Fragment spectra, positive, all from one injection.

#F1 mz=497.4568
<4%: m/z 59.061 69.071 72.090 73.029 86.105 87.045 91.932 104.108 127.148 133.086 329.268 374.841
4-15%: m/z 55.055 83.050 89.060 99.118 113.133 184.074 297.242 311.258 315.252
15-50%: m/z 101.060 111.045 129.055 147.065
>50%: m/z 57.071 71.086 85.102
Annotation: Ion formula C31H61O4+; adduct and structure open. Likely class: Fatty Acyls. Confidence 0.99. It comes off at 12.1 min.
Peak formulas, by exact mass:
315.252 C18H35O4+
311.258 C19H35O3+
297.242 C18H33O3+
147.065 C6H11O4+
129.055 C6H9O3+
113.133 C8H17+
111.045 C6H7O2+
101.060 C5H9O2+
99.118 C7H15+
85.102 C6H13+
83.050 C5H7O+
71.086 C5H11+
57.071 C4H9+
55.055 C4H7+

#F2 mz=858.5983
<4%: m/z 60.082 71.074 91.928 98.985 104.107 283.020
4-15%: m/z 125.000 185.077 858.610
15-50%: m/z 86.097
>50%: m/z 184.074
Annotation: PC 42:8, C50H84NO8P, [M+H]+; phosphatidylcholine by its class-specific fragments. It comes off at 12.1 min.
Peak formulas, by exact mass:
858.610 C50H85NO8P+ (precursor)
125.000 C2H6O4P+
86.097 C5H12N+

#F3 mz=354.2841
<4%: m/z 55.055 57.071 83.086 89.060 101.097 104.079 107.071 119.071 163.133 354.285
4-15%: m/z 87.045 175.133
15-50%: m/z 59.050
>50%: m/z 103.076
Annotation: Likely formula C17H36O6 ([M+NH4]+, ion C17H40NO6+). Confidence 0.95. It comes off at 12.2 min.
Peak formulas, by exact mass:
354.285 C17H40NO6+ (precursor)
175.133 C9H19O3+
103.076 C5H11O2+
87.045 C4H7O2+
59.050 C3H7O+
Ranked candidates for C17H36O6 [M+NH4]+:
CCCCOCCOCCOCOCCOCCOCCCC, p=0.42
something else, p=0.58

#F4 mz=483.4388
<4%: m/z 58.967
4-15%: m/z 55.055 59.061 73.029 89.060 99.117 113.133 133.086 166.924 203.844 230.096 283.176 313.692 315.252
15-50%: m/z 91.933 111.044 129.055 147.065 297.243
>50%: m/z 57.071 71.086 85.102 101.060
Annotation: Likely formula C30H58O4 ([M+H]+, ion C30H59O4+). Confidence 0.97. It comes off at 12.2 min.
Peak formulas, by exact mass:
315.252 C18H35O4+
297.243 C18H33O3+
147.065 C6H11O4+
129.055 C6H9O3+
113.133 C8H17+
111.044 C6H7O2+
101.060 C5H9O2+
99.117 C7H15+
85.102 C6H13+
73.029 C3H5O2+
71.086 C5H11+
57.071 C4H9+
55.055 C4H7+
Ranked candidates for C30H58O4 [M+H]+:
bis(10-methylundecyl) hexanedioate, CC(C)CCCCCCCCCOC(=O)CCCCC(=O)OCCCCCCCCCC(C)C, p=0.24
didodecyl hexanedioate, CCCCCCCCCCCCOC(=O)CCCCC(=O)OCCCCCCCCCCCC, p=0.09
bis(2-ethyldecyl) hexanedioate, CCCCCCCCC(CC)COC(=O)CCCCC(=O)OCC(CC)CCCCCCCC, p=0.05
bis(2-butyloctyl) hexanedioate, CCCCCCC(CCCC)COC(=O)CCCCC(=O)OCC(CCCC)CCCCCC, p=0.04
something else, p=0.58

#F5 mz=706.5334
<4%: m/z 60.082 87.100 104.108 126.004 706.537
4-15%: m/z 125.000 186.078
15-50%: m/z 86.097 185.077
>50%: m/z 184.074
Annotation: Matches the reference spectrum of PC 30:0: C38H76NO8P, ion [M+H]+. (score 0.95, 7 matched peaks). It comes off at 12.2 min.
Peak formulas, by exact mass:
706.537 C38H77NO8P+ (precursor)
125.000 C2H6O4P+
104.108 C5H14NO+
86.097 C5H12N+
60.082 C3H10N+

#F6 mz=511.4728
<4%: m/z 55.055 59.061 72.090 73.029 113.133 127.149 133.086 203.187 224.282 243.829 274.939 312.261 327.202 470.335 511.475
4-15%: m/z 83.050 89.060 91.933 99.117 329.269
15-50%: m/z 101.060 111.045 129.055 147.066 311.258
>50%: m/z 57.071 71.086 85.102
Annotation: Ion formula C32H63O4+; adduct and structure open. Confidence 0.99. It comes off at 12.2 min.
Peak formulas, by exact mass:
511.475 C32H63O4+ (precursor)
329.269 C19H37O4+
311.258 C19H35O3+
147.066 C6H11O4+
129.055 C6H9O3+
111.045 C6H7O2+
101.060 C5H9O2+
99.117 C7H15+
85.102 C6H13+
83.050 C5H7O+
71.086 C5H11+
57.071 C4H9+

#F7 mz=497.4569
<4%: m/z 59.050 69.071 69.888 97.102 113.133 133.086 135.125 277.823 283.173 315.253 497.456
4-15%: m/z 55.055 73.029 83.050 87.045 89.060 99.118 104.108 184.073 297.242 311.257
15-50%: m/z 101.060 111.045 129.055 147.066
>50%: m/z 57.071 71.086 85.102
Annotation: Ion formula C31H61O4+; adduct and structure open. Likely class: Fatty Acyls. Confidence 0.99. It comes off at 12.3 min.
Peak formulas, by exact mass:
497.456 C31H61O4+ (precursor)
297.242 C18H33O3+
147.066 C6H11O4+
129.055 C6H9O3+
111.045 C6H7O2+
101.060 C5H9O2+
99.118 C7H15+
87.045 C4H7O2+
85.102 C6H13+
83.050 C5H7O+
73.029 C3H5O2+
71.086 C5H11+
57.071 C4H9+
55.055 C4H7+

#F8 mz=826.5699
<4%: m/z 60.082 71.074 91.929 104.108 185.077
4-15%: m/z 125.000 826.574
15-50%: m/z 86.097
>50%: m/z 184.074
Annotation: No annotation. It comes off at 12.3 min.

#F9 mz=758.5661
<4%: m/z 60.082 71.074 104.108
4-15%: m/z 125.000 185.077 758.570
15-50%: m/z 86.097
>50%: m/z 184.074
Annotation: PC 34:2, C42H80NO8P, [M+H]+; phosphatidylcholine by its class-specific fragments. It comes off at 12.3 min.
Peak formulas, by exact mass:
758.570 C42H81NO8P+ (precursor)
125.000 C2H6O4P+
86.097 C5H12N+

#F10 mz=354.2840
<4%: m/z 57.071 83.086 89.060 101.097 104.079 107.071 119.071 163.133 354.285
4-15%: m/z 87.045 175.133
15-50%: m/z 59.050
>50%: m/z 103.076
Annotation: Likely formula C17H36O6 ([M+NH4]+, ion C17H40NO6+). Confidence 0.95. It comes off at 12.3 min.
Peak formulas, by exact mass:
354.285 C17H40NO6+ (precursor)
175.133 C9H19O3+
103.076 C5H11O2+
87.045 C4H7O2+
59.050 C3H7O+
Ranked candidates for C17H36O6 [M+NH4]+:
CCCCOCCOCCOCOCCOCCOCCCC, p=0.42
something else, p=0.58

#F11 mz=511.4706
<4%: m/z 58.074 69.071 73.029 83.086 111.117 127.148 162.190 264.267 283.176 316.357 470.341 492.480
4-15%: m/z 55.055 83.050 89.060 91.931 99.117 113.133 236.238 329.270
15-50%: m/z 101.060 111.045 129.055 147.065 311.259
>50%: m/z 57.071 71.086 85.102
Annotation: Ion formula C32H63O4+; adduct and structure open. Confidence 0.99. It comes off at 12.4 min.
Peak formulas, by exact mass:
329.270 C19H37O4+
311.259 C19H35O3+
147.065 C6H11O4+
129.055 C6H9O3+
113.133 C8H17+
111.045 C6H7O2+
101.060 C5H9O2+
99.117 C7H15+
85.102 C6H13+
83.050 C5H7O+
71.086 C5H11+
57.071 C4H9+
55.055 C4H7+

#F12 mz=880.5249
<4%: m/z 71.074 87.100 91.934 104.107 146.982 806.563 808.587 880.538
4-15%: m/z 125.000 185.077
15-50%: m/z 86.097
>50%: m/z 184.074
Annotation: Unassigned. It comes off at 12.4 min.

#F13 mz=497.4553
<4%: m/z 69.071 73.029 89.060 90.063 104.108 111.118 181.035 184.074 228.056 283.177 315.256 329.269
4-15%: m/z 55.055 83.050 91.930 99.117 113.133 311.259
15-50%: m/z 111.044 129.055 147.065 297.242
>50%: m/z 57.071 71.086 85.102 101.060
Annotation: Ion formula C31H61O4+; adduct and structure open. Likely class: Fatty Acyls. Confidence 0.99. It comes off at 12.4 min.
Peak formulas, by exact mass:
311.259 C19H35O3+
297.242 C18H33O3+
147.065 C6H11O4+
129.055 C6H9O3+
113.133 C8H17+
111.044 C6H7O2+
101.060 C5H9O2+
99.117 C7H15+
85.102 C6H13+
83.050 C5H7O+
71.086 C5H11+
57.071 C4H9+
55.055 C4H7+

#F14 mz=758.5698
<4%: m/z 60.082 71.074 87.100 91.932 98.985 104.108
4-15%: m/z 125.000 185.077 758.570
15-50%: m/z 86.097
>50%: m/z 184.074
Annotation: phosphatidylcholine; PC 34:2; C42H80NO8P; [M+H]+. It comes off at 12.5 min.
Peak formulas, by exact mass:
758.570 C42H81NO8P+ (precursor)
125.000 C2H6O4P+
86.097 C5H12N+

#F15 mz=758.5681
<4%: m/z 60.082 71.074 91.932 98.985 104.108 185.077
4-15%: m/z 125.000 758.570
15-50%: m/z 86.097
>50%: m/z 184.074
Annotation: [M+H]+ of PC 34:2, C42H80NO8P (rule-based lipid annotation). It comes off at 12.5 min.
Peak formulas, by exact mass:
758.570 C42H81NO8P+ (precursor)
125.000 C2H6O4P+
86.097 C5H12N+

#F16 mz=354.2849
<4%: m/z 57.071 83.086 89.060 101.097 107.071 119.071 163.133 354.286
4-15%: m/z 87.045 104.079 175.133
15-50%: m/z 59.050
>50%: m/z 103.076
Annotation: Likely formula C17H36O6 ([M+NH4]+, ion C17H40NO6+). Confidence 0.95. It comes off at 12.5 min.
Peak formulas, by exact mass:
354.286 C17H40NO6+ (precursor)
175.133 C9H19O3+
103.076 C5H11O2+
87.045 C4H7O2+
59.050 C3H7O+
Ranked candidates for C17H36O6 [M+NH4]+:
CCCCOCCOCCOCOCCOCCOCCCC, p=0.42
something else, p=0.58

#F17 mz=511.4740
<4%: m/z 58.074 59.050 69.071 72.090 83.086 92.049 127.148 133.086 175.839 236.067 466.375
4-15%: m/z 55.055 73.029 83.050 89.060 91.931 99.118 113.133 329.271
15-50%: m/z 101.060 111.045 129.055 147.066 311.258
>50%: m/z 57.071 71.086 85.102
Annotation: Ion formula C32H63O4+; adduct and structure open. Likely class: Fatty Acyls. Confidence 0.99. It comes off at 12.5 min.
Peak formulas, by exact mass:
329.271 C19H37O4+
311.258 C19H35O3+
147.066 C6H11O4+
129.055 C6H9O3+
113.133 C8H17+
111.045 C6H7O2+
101.060 C5H9O2+
99.118 C7H15+
85.102 C6H13+
83.050 C5H7O+
73.029 C3H5O2+
71.086 C5H11+
57.071 C4H9+
55.055 C4H7+

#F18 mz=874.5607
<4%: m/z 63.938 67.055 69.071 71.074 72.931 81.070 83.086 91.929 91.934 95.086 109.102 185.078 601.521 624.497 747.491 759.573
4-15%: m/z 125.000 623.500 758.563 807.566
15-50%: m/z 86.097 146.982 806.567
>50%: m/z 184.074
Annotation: Ion formula C47H82NNaO10P+; adduct and structure open. Another ion of the same compound would help confirm this. Confidence 0.91. It comes off at 12.5 min.
Peak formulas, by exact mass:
146.982 C2H5NaO4P+
86.097 C5H12N+

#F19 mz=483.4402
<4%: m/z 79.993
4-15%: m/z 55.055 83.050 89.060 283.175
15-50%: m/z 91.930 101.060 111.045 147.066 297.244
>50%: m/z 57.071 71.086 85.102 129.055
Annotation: Likely formula C30H58O4 ([M+H]+, ion C30H59O4+). Confidence 0.98. It comes off at 12.5 min.
Peak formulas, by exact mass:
297.244 C18H33O3+
147.066 C6H11O4+
129.055 C6H9O3+
111.045 C6H7O2+
101.060 C5H9O2+
85.102 C6H13+
83.050 C5H7O+
71.086 C5H11+
57.071 C4H9+
55.055 C4H7+
Ranked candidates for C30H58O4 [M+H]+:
bis(10-methylundecyl) hexanedioate, CC(C)CCCCCCCCCOC(=O)CCCCC(=O)OCCCCCCCCCC(C)C, p=0.24
didodecyl hexanedioate, CCCCCCCCCCCCOC(=O)CCCCC(=O)OCCCCCCCCCCCC, p=0.09
bis(2-ethyldecyl) hexanedioate, CCCCCCCCC(CC)COC(=O)CCCCC(=O)OCC(CC)CCCCCCCC, p=0.05
bis(2-butyloctyl) hexanedioate, CCCCCCC(CCCC)COC(=O)CCCCC(=O)OCC(CCCC)CCCCCC, p=0.04
something else, p=0.58

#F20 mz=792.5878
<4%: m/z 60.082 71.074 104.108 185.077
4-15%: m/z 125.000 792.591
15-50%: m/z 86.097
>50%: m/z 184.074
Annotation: Lipid: PC O-38:6 (C46H82NO7P, [M+H]+). It comes off at 12.5 min.
Peak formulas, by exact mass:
792.591 C46H83NO7P+ (precursor)
125.000 C2H6O4P+
86.097 C5H12N+

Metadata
Sample origin: Homo sapiens
MS platform: Q-Exactive
Preparation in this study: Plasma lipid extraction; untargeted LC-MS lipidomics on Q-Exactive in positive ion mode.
Clinical group: normal control
Method: positive mode LC-MS, Q-Exactive
Material: plasma
Dataset: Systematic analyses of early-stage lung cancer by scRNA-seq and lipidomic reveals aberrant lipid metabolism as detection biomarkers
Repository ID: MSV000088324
